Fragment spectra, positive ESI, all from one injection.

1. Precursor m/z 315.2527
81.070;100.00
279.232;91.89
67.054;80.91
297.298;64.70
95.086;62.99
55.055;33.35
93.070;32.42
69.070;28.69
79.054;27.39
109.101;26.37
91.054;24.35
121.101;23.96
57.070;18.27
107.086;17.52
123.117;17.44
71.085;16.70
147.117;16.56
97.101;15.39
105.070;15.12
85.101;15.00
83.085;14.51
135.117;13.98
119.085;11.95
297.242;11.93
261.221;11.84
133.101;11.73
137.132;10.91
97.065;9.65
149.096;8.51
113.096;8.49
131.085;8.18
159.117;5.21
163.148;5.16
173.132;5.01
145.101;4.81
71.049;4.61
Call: Likely formula C18H34O4 ([M+H]+, ion C18H35O4+). RT = 171 s

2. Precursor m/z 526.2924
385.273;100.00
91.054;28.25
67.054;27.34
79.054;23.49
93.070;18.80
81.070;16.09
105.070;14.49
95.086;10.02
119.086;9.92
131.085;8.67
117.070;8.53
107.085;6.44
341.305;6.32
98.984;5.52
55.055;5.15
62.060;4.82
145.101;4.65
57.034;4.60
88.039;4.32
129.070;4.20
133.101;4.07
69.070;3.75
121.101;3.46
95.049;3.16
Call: LPE 22:6, C27H44NO7P, [M+H]+; lysophosphatidylethanolamine by its class-specific fragments. The chain is known only by its carbons and double bonds. RT = 172 s

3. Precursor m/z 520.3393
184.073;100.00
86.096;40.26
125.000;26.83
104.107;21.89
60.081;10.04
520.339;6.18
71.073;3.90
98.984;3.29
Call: Lipid: LPC 18:2 (C26H50NO7P, [M+H]+). The chain is known only by its carbons and double bonds. RT = 172 s

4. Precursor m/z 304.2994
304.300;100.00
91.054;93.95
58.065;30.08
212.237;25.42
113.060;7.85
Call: Benzododecinium, CCCCCCCCCCCC[N+](C)(C)Cc1ccccc1 or a close isomer (C21H38N, [M]+). RT = 172 s.
Candidates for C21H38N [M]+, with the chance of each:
Benzododecinium, CCCCCCCCCCCC[N+](C)(C)Cc1ccccc1 (0.97)
other (0.03)

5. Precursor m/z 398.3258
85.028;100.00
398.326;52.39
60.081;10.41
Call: Level 3: CAR 16:1 | C23H43NO4 | [M+H]+. RT = 172 s

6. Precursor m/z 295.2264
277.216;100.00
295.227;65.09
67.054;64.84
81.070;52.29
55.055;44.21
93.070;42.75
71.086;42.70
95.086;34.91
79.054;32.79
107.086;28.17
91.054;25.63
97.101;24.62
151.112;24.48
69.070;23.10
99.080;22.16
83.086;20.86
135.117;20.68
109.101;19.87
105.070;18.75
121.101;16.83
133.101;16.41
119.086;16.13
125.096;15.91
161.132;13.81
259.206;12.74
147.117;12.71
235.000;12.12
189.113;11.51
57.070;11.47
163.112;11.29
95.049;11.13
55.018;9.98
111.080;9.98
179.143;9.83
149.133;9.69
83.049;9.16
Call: Ion formula C18H31O3+; adduct and structure open. RT = 172 s

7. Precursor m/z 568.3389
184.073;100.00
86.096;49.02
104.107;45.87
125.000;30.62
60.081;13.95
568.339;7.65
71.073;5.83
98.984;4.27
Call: LPC 22:6, C30H50NO7P, [M+H]+; lysophosphatidylcholine by its class-specific fragments. The chain is known only by its carbons and double bonds. RT = 173 s

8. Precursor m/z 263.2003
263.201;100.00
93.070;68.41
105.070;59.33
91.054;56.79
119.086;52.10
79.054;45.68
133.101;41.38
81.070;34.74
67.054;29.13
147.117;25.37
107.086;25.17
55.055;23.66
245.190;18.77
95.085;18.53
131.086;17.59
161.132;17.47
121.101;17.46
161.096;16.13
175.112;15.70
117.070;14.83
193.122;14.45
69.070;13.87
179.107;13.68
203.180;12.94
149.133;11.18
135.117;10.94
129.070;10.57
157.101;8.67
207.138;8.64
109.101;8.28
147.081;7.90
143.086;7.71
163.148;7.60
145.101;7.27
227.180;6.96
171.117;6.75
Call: Ion formula C17H27O2+; adduct and structure open. RT = 173 s

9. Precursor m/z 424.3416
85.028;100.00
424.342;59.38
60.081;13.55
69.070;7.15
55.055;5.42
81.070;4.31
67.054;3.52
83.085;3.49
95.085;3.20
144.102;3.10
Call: Ion formula C25H46NO4+; adduct and structure open. RT = 173 s

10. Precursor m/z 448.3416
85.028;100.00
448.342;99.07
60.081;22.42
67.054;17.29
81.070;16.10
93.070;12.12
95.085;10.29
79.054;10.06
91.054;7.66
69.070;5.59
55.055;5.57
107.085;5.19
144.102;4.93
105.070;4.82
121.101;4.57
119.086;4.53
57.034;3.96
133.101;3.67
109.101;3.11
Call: CAR 20:4, C27H45NO4, [M+H]+ (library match). Double-bond position and branching are not determined. RT = 173 s

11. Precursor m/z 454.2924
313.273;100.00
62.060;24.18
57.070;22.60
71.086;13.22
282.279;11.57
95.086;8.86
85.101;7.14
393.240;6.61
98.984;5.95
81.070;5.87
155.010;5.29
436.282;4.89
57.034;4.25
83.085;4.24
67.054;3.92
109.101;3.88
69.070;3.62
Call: LPE 16:0, C21H44NO7P, [M+H]+; lysophosphatidylethanolamine by its class-specific fragments. RT = 173 s

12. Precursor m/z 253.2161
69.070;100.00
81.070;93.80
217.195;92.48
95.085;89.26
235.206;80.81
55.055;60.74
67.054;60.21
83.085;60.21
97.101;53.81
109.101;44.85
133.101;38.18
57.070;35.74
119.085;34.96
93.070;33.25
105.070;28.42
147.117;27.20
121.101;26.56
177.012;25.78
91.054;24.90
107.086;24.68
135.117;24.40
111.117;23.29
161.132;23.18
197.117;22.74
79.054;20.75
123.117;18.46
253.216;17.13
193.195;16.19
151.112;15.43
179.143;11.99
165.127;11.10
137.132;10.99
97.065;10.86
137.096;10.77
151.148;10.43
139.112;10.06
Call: Ion formula C16H29O2+; adduct and structure open. Class: Fatty Acyls. RT = 174 s

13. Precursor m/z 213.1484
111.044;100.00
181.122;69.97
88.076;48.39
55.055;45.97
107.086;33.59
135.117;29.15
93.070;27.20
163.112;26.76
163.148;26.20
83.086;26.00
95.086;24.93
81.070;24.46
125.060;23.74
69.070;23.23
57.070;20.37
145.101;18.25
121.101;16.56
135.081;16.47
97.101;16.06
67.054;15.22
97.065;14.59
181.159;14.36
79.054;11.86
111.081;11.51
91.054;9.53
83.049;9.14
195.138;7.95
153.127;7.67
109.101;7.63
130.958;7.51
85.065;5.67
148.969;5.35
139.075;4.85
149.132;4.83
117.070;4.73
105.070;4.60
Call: Likely formula C12H20O3 ([M+H]+, ion C12H21O3+). RT = 174 s

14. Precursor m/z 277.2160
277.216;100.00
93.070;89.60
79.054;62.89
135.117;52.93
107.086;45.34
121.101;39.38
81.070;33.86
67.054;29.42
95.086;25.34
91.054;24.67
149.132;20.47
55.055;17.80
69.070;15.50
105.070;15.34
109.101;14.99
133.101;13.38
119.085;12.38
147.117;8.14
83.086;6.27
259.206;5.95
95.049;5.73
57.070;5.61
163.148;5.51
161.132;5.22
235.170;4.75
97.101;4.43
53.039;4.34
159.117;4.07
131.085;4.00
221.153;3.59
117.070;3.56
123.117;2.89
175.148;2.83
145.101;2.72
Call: Ion formula C18H29O2+; adduct and structure open. RT = 175 s

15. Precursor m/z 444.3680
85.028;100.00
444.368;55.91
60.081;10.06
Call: [M+H]+ of CAR 18:0;O, C25H49NO5 (rule-based lipid annotation). RT = 175 s

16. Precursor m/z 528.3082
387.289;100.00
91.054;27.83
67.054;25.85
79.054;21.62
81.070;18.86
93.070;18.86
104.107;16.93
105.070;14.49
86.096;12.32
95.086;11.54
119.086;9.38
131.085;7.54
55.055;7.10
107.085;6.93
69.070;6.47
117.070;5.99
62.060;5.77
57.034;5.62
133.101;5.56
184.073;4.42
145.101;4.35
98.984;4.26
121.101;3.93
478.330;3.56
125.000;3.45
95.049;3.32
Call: Level 3: LPE 22:5 | C27H46NO7P | [M+H]+. RT = 175 s

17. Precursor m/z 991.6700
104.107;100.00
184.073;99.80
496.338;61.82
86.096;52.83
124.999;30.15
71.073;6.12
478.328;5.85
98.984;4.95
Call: Ion formula C48H101N2O14P2+; adduct and structure open. RT = 175 s

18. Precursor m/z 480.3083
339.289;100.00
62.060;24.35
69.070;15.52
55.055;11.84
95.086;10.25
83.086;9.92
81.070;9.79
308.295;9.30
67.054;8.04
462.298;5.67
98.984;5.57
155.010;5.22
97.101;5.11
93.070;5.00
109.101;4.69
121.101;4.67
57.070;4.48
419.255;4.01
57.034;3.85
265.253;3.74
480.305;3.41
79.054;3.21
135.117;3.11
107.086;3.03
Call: [M+H]+ of LPE 18:1, C23H46NO7P (rule-based lipid annotation). RT = 176 s

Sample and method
Species: Mus musculus
Mass spectrometer: Q Exactive
Preparation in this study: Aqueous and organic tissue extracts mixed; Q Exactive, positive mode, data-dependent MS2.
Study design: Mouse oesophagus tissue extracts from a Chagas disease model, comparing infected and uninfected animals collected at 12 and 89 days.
Method: Q Exactive, positive mode, ddMS2
Material: oesophagus tissue
Extract: aqueous and organic extracts mixed
Study: Mice GIMap Oesophagus Positive
